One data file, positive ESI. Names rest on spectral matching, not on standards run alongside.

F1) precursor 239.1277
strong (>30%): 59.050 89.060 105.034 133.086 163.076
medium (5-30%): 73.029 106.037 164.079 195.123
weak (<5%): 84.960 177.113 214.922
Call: Likely formula C13H18O4 ([M+H]+, ion C13H19O4+). Estimated probability 0.94. RT = 0.1 min.
Chance of each structure for C13H18O4 [M+H]+: 0.14 2-[2-(2-methoxyethoxy)ethoxy]-1-phenylethanone, COCCOCCOCC(=O)c1ccccc1; 0.09 1-(2-hydroxypropoxy)propan-2-yl benzoate, CC(O)COCC(C)OC(=O)c1ccccc1; 0.77 something else
Peaks: 59.050 C3H7O+; 73.029 C3H5O2+; 89.060 C4H9O2+; 105.034 C7H5O+; 133.086 C6H13O3+; 163.076 C10H11O2+

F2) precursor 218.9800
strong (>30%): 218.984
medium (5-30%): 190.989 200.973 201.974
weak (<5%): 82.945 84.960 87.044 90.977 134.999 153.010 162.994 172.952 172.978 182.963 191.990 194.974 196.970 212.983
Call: Not annotated. RT = 0.2 min

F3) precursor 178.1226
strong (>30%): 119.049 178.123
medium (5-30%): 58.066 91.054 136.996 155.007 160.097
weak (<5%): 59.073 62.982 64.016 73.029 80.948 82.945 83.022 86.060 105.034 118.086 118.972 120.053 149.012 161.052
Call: Likely formula C11H15NO ([M+H]+, ion C11H16NO+). Estimated probability 0.95. RT = 0.3 min.
Peaks: 58.066 C3H8N+; 86.060 C4H8NO+; 91.054 C7H7+; 105.034 C7H5O+; 119.049 C8H7O+; 178.123 precursor

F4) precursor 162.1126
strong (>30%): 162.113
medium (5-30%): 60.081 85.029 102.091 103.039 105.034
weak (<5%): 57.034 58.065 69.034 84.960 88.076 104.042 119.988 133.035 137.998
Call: Ion formula C7H16NO3+; adduct and structure open. Estimated probability 1.00. RT = 0.3 min.
Peaks: 60.081 C3H10N+; 69.034 C4H5O+; 85.029 C4H5O2+; 102.091 C5H12NO+; 103.039 C4H7O3+; 162.113 precursor

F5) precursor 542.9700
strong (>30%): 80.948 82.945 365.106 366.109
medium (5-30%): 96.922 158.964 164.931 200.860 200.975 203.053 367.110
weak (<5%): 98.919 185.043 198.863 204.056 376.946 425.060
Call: No confident match or formula. RT = 0.3 min

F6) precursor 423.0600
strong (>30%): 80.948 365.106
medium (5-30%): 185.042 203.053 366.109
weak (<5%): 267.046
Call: Unassigned. RT = 0.3 min

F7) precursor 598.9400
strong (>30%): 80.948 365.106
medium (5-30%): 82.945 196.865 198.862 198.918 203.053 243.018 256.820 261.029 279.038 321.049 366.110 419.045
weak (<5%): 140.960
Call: No confident match or formula. RT = 0.3 min

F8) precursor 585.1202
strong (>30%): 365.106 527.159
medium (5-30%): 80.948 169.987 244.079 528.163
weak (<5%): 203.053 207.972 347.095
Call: Unknown. RT = 0.3 min

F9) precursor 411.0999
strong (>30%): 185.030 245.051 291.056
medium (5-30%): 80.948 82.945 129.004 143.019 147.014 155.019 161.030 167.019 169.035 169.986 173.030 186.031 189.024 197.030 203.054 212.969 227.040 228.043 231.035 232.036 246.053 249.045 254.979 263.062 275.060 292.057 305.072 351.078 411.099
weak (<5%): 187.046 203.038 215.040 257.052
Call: Unknown. RT = 0.3 min

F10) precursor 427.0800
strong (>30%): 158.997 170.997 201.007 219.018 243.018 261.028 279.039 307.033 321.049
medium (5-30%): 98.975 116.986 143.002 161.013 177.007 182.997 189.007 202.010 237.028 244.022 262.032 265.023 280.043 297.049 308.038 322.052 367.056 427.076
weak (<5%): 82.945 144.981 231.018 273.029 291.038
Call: Unassigned. RT = 0.3 min

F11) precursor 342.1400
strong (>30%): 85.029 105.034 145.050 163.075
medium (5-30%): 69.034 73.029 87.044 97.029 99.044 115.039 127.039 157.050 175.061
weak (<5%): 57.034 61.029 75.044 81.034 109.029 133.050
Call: Likely formula C12H20O10 ([M+NH4]+, ion C12H24NO10+). Estimated probability 0.96. RT = 0.4 min.
Peaks: 69.034 C4H5O+; 73.029 C3H5O2+; 75.044 C3H7O2+; 81.034 C5H5O+; 85.029 C4H5O2+; 87.044 C4H7O2+; 97.029 C5H5O2+; 99.044 C5H7O2+; 105.034 C7H5O+; 109.029 C6H5O2+; 115.039 C5H7O3+; 127.039 C6H7O3+; 133.050 C5H9O4+; 145.050 C6H9O4+; 157.050 C7H9O4+; 163.075 C10H11O2+; 175.061 C7H11O5+

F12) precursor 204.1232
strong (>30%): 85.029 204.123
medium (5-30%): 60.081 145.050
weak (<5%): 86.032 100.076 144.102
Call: Acetylcarnitine, C9H18NO4, [M]+, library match (level 2). SMILES CC(=O)OC(CC(=O)O)C[N+](C)(C)C. Class: Fatty Acyls. RT = 0.4 min.
Peaks: 60.081 C3H10N+ protonated trimethylamine; 85.029 C4H5O2+ acylcarnitine marker; 144.102 C7H14NO2+; 145.050 C6H9O4+ (piece *CC(CC(=O)O)OC(C)=O); 204.123 precursor

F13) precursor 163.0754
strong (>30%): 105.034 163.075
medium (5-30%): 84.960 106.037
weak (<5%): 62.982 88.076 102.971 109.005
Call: Ion formula C10H11O2+; adduct and structure open. Estimated probability 0.99. RT = 0.4 min.
Chance of each structure: 0.30 CC(C)C(=O)c1ccc(O)c(O)c1 as [M+H-H2O]+; 0.10 1-(7-methoxycyclohepta-1,3,4,6-tetraen-1-yl)ethanone, COC1=CC=C=CC=C1C(C)=O as [M+H]+; 0.06 Allyl benzoate, C=CCOC(=O)c1ccccc1 as [M+H]+; 0.54 something else
Peaks: 105.034 C7H5O+; 163.075 precursor

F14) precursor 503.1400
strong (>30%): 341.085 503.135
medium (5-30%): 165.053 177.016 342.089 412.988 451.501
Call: Unassigned. RT = 0.5 min

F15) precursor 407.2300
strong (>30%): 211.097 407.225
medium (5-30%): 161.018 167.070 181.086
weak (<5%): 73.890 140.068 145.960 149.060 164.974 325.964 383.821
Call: Unassigned. RT = 0.5 min

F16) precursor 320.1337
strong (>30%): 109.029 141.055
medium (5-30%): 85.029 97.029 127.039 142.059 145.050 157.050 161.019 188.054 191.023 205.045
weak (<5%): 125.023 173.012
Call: Likely formula C13H18O8 ([M+NH4]+, ion C13H22NO8+). Class: Organooxygen compounds. Estimated probability 0.97. RT = 0.5 min.
Chance of each structure for C13H18O8 [M+NH4]+: 0.26 Methoxybenzenediol + O-Hex, COc1cc(O)ccc1OC1OC(CO)C(O)C(O)C1O; 0.13 COc1cc(O)cc(OC2OC(CO)C(O)C(O)C2O)c1; 0.12 Tachioside, COc1cc(OC2OC(CO)C(O)C(O)C2O)ccc1O; 0.07 COc1ccc(O)c(OC2OC(CO)C(O)C(O)C2O)c1; 0.06 COc1c(O)cccc1OC1OC(CO)C(O)C(O)C1O; 0.36 something else
Peaks: 85.029 C4H5O2+; 97.029 C5H5O2+; 109.029 C6H5O2+; 127.039 C6H7O3+; 141.055 C7H9O3+; 145.050 C6H9O4+; 157.050 C7H9O4+

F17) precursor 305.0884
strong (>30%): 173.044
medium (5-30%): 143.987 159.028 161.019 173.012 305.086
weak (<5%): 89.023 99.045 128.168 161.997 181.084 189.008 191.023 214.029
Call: Unknown. RT = 0.5 min

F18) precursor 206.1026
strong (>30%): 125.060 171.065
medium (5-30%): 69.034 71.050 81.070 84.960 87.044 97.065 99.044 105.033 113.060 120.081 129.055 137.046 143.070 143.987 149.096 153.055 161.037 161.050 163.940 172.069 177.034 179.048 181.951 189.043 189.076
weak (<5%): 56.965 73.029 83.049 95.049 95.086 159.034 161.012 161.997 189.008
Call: Likely formula C8H12O5 ([M+NH4]+, ion C8H16NO5+). Estimated probability 0.92. RT = 0.5 min.
Peaks: 69.034 C4H5O+; 71.050 C4H7O+; 73.029 C3H5O2+; 81.070 C6H9+; 83.049 C5H7O+; 87.044 C4H7O2+; 95.049 C6H7O+; 95.086 C7H11+; 97.065 C6H9O+; 99.044 C5H7O2+; 105.033 C7H5O+; 113.060 C6H9O2+; 125.060 C7H9O2+; 129.055 C6H9O3+; 143.070 C7H11O3+; 153.055 C8H9O3+; 171.065 C8H11O4+; 189.076 C8H13O5+

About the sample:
Species: Homo sapiens
Mass spectrometer: Q Exactive
Material: oral cavity swab
Method: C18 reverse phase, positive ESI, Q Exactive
Extract: ethanol-water (9:1)
Time: day 4
Accession: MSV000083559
